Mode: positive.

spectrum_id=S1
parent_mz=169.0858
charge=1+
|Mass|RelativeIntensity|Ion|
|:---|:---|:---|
|169.0848|100.0|C9H13O3+ precursor|
|151.0742|22.5|C9H11O2+ loss of H2O|
|151.0856|15.8||
|123.0801|15.6|C8H11O+ loss of CH2O2|
|109.0643|14.8|C7H9O+ loss of C2H4O2|
|127.0750|10.9|C7H11O2+ loss of C2H2O|
|141.0548|9.5|C7H9O3+ loss of C2H4|
|145.9970|9.0||
|141.0910|6.9|C8H13O2+ loss of CO|
|111.0434|4.8|C6H7O2+ loss of C3H6O|
|95.0854|4.7|C7H11+ loss of C2H2O3|
|151.0397|4.6||
|81.0695|4.1|C6H9+ loss of C3H4O3|
|85.0280|4.1|C4H5O2+ loss of C5H8O|
|109.0275|3.7|C6H5O2+ loss of C3H8O|
|144.9964|3.2||
|127.0381|3.0|C6H7O3+ loss of C3H6|
|95.0485|2.9|C6H7O+ loss of C3H6O2|
|141.0648|2.8||
|139.0725|2.8||
|119.9502|2.8||
|163.9763|2.7||
|123.0432|2.6|C7H7O2+ loss of C2H6O|
|99.0434|2.6|C5H7O2+ loss of C4H6O|
|105.0691|2.5|C8H9+ loss of CH2O2 + H2O|
|137.0704|2.2||
|141.1013|2.2||
|70.0652|2.2||
|97.0277|2.2|C5H5O2+ loss of C4H8O|
|113.0591|2.0|C6H9O2+ loss of C3H4O|
|151.1106|2.0||
|151.0494|1.9||
|137.0224|1.7||
|159.0053|1.4||
|137.0582|1.4||
|141.0373|1.4||
Ion formula C9H13O3+; adduct and structure open. Estimated probability 1.00. tR 49 s.

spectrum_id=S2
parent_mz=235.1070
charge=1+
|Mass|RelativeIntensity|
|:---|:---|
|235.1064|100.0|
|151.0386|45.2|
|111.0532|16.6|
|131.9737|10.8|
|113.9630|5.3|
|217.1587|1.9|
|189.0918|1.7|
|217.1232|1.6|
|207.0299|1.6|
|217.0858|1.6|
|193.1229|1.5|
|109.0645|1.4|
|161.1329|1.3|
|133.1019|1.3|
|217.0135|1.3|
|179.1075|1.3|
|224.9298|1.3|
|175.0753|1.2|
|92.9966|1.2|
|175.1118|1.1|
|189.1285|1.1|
Not annotated. tR 48 s.

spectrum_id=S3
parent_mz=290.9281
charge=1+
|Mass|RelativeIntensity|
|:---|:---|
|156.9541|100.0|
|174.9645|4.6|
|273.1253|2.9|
Unknown. tR 36 s.

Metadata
Source given for the study: environmental samples
Instrument: LTQ Orbitrap Elite
Site: Border Field
Method: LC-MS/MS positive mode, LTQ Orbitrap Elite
Setting: coastal air
Latitude and longitude as deposited: 32.54 N, 117.12 W
Material: aerosol
Dataset: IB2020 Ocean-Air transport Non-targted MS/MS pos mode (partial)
